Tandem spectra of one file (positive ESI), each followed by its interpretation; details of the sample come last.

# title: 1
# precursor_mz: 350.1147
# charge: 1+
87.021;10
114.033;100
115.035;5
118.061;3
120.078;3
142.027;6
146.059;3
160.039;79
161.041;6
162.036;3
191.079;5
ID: Likely formula C16H19N3O4S ([M+H]+, ion C16H20N3O4S+). Observed at 3.6 min.
Peak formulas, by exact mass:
- 191.079: C10H11N2O2+
Candidates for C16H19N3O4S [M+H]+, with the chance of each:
- Ampicillin, CC1(C)SC2C(NC(=O)C(N)c3ccccc3)C(=O)N2C1C(=O)O (0.30)
- CC1(C)SC(C2NC(=O)C(c3ccccc3)NC2=O)NC1C(=O)O (0.13)
- something else (0.57)

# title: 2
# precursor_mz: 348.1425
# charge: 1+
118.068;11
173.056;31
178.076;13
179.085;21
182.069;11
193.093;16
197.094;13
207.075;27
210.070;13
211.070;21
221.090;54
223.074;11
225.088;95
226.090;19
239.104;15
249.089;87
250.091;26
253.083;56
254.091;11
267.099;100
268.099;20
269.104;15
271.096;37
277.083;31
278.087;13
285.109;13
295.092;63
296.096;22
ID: Likely formula C18H18O6 ([M+NH4]+, ion C18H22NO6+). Observed at 4.1 min.
Peak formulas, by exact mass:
- 178.076: C14H10+•
- 197.094: C14H13O+
- 223.074: C15H11O2+
- 225.088: C15H13O2+
- 239.104: C16H15O2+
- 249.089: C17H13O2+ loss of CH9NO4
- 253.083: C16H13O3+ loss of C2H9NO3
- 254.091: C16H14O3+•
- 267.099: C17H15O3+ loss of CH7NO3
- 277.083: C18H13O3+ loss of H9NO3
- 285.109: C17H17O4+ loss of CH5NO2
- 295.092: C18H15O4+ loss of 2 H2O + NH3

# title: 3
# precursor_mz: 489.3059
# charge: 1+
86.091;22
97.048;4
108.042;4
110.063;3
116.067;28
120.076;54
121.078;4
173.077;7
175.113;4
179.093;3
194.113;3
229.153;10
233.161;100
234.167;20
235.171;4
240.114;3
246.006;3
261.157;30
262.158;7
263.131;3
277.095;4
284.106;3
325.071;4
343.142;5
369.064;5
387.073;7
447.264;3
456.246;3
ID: Likely formula C26H40N4O5 ([M+H]+, ion C26H41N4O5+). Class: Polypeptides. Observed at 4.1 min.
Peak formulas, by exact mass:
- 120.076: C3H10N3O2+
- 229.153: C11H21N2O3+
- 233.161: C14H21N2O+
- 261.157: C15H21N2O2+

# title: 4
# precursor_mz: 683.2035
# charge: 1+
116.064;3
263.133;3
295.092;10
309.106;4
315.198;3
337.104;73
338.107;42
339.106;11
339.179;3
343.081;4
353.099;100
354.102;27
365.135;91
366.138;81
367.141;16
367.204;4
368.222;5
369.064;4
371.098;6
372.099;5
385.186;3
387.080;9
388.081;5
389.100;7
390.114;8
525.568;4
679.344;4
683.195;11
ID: Composition C36H36NaO12+; not identified further. Observed at 4.1 min.
Peak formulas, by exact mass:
- 309.106: C17H18NaO4+
- 337.104: C20H17O5+
- 365.135: C22H21O5+
- 371.098: C25H16NaO2+
- 683.195: precursor

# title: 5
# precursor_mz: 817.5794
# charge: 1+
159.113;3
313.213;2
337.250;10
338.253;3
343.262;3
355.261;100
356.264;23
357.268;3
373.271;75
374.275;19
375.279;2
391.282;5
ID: Composition C48H81O10+; not identified further. Class: Steroids and steroid derivatives. Observed at 5.0 min.
Peak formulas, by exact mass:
- 337.250: C24H33O+
- 355.261: C24H35O2+
- 373.271: C24H37O3+
- 391.282: C24H39O4+

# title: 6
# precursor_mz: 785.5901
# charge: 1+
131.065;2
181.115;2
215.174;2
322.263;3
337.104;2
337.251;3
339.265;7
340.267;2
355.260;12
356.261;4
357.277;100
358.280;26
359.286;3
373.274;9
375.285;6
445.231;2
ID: Composition C48H81O8+; not identified further. Class: Steroids and steroid derivatives. Observed at 6.4 min.
Peak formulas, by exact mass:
- 339.265: C24H35O+
- 355.260: C24H35O2+
- 357.277: C24H37O2+
- 375.285: C24H39O3+
Candidates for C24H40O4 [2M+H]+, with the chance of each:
- Deoxycholic acid, CC(CCC(=O)O)C1CCC2C3CCC4CC(O)CCC4(C)C3CC(O)C12C (0.30)
- ChenoDeoxyCholic acid, CC(CCC(=O)O)C1CCC2C3C(O)CC4CC(O)CCC4(C)C3CCC12C (0.13)
- Hyodeoxycholic acid, CC(CCC(=O)O)C1CCC2C3CC(O)C4CC(O)CCC4(C)C3CCC12C (0.05)
- CC(CCC(=O)O)C1CCC2C3CCC4CC(O)CCC4(C)C3C(O)CC12C (0.04)
- 1beta,3alpha-Dihydroxy-5beta-cholan-24-oic Acid, CC(CCC(=O)O)C1CCC2C3CCC4CC(O)CC(O)C4(C)C3CCC12C (0.03)
- something else (0.45)

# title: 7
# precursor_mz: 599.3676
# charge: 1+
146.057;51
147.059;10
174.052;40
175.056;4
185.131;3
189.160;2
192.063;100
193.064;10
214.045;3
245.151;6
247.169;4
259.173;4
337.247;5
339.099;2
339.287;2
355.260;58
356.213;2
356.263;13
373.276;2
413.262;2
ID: Likely formula C34H47NO7 ([M+NH4]+, ion C34H51N2O7+). Class: Steroids and steroid derivatives. Observed at 6.4 min.
Peak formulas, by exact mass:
- 174.052: C10H8NO2+
- 192.063: C10H10NO3+
- 245.151: C16H21O2+
- 355.260: C24H35O2+
Candidates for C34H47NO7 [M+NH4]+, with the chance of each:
- CC(CCC(=O)O)C1CCC2C3C(O)CC4CC(OC(=O)CC5C(=O)Nc6ccccc65)CCC4(C)C3CC(O)C12C (in silico) (0.15)
- something else (0.85)

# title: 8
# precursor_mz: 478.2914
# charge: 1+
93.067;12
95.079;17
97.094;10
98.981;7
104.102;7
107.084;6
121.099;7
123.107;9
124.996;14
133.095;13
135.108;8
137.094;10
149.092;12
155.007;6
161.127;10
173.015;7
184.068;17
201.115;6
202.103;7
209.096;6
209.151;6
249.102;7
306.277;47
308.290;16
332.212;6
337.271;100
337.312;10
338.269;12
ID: Composition C23H45NO7P+; not identified further. Observed at 6.4 min.
Peak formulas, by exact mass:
- 107.084: C8H11+
- 121.099: C9H13+
- 137.094: C9H13O+
- 209.151: C13H21O2+
- 306.277: C20H36NO+
- 308.290: C20H38NO+
- 337.271: C21H37O3+

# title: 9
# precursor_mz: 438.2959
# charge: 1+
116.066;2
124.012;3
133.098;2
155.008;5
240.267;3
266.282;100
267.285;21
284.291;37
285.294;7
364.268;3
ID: Likely formula C21H44NO6P ([M+H]+, ion C21H45NO6P+). Class: Glycerophospholipids. Observed at 6.8 min.
Peak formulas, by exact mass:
- 155.008: C3H8O5P+
- 266.282: C18H36N+
- 284.291: C18H38NO+

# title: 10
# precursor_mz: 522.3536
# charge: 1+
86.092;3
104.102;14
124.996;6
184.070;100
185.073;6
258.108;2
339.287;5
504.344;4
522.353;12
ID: Composition C26H53NO7P+; not identified further. Observed at 6.9 min.
Peak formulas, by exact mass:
- 184.070: C5H15NO4P+
- 339.287: C21H39O3+
- 522.353: precursor

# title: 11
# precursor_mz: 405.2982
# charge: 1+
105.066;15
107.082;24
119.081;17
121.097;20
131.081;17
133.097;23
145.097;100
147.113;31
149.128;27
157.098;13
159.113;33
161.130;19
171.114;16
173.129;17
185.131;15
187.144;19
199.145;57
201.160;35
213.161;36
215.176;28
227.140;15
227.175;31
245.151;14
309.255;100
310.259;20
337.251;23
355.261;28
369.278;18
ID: C25H40O4, seen as [M+H]+. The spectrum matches methyl (3alpha)-3-hydroxy-12-oxocholan-24-oate, COC(=O)CCC(C)C1CCC2C3CCC4CC(O)CCC4(C)C3CC(=O)C12C (MSI level 2). (Lipids and lipid-like molecules / Steroids and steroid derivatives). Observed at 6.9 min.
Peak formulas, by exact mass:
- 161.130: C12H17+
- 185.131: C14H17+
- 199.145: C15H19+
- 201.160: C15H21+
- 213.161: C16H21+
- 215.176: C16H23+
- 227.175: C17H23+
- 245.151: C16H21O2+
- 309.255: C23H33+ loss of C2H8O4
- 355.261: C24H35O2+ loss of CH6O2

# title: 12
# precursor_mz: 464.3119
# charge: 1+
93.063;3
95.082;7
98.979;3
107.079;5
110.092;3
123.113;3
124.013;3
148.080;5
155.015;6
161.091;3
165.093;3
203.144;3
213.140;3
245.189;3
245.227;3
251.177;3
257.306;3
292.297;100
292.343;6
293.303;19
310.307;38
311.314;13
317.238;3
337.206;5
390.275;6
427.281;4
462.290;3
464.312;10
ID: Likely formula C23H46NO6P ([M+H]+, ion C23H47NO6P+). Class: Glycerophospholipids. Observed at 7.0 min.
Peak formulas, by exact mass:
- 292.297: C20H38N+
- 310.307: C20H40NO+
- 390.275: C20H41NO4P+ loss of C3H6O2
- 464.312: precursor
Candidates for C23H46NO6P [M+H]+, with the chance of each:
- CCCCCC=CCC=CCCCCCCCCNCCOP(=O)(O)OCC(O)CO (in silico) (0.14)
- something else (0.86)

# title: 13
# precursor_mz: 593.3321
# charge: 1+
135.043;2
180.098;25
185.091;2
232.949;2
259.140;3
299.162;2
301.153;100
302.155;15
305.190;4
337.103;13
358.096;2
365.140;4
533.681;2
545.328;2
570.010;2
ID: Likely formula C33H44N4O6 ([M+H]+, ion C33H45N4O6+). Class: Tetrapyrroles and derivatives. Observed at 7.1 min.
Peak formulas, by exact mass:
- 301.153: C17H21N2O3+
- 337.103: C20H17O5+
- 365.140: C16H21N4O6+
Candidates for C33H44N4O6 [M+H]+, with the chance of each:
- Urobilinogen, CCC1=C(C)C(Cc2[nH]c(Cc3[nH]c(CC4NC(=O)C(C)=C4CC)c(C)c3CCC(=O)O)c(CCC(=O)O)c2C)NC1=O (0.45)
- something else (0.55)

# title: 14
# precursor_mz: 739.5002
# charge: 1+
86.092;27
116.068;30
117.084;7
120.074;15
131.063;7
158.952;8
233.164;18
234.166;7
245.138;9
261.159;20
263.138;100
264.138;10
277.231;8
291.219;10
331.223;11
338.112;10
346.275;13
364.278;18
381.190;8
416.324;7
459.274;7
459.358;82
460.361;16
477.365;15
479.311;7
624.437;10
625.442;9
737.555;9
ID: Likely formula C42H66N4O7 ([M+H]+, ion C42H67N4O7+). Class: Carboxylic acids and derivatives. Observed at 8.1 min.
Peak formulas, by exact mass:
- 233.164: C14H21N2O+
- 245.138: C13H17N4O+
- 261.159: C20H21+
- 331.223: C21H31O3+
- 459.274: C21H39N4O7+
- 459.358: C33H47O+
- 479.311: C31H43O4+

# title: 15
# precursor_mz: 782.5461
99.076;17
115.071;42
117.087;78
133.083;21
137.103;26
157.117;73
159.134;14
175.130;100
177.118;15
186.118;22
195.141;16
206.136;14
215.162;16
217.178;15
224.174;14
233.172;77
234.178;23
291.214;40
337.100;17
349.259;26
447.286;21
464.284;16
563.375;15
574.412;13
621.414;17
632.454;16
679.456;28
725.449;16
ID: Unassigned. Observed at 9.8 min.

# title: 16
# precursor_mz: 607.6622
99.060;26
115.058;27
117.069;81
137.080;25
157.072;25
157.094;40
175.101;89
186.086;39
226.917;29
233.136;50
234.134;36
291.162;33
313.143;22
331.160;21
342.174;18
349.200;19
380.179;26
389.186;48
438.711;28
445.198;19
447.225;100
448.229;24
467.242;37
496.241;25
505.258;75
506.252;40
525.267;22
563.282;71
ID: No confident match or formula. Observed at 10.6 min.

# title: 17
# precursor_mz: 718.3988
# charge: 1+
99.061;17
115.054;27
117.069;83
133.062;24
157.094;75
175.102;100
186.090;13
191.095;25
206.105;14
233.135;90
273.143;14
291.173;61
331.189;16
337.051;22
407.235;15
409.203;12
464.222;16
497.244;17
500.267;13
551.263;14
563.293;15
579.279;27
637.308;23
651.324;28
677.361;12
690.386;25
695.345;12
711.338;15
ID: Formula C41H48FN9O2 ([M+H]+), rings plus double bonds: 22. No structure assigned. Observed at 10.8 min.
Peak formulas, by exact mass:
- 157.094: C7H13N2O2+
- 191.095: C11H12FN2+
- 206.105: C11H13FN3+
- 464.222: C29H27FN5+
- 563.293: C33H37N7O2+•
- 579.279: C34H36FN6O2+
- 637.308: C39H38FN8+ loss of C2H11NO2
- 651.324: C40H40FN8+ loss of CH9NO2
- 677.361: C39H46FN8O2+ loss of C2H3N

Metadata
Organism: Mus musculus
Acquired on: maXis
Strain: C57BL/6NHsd
Material: feces
Study: Letrozole Treated Mice Fecal Metabolome
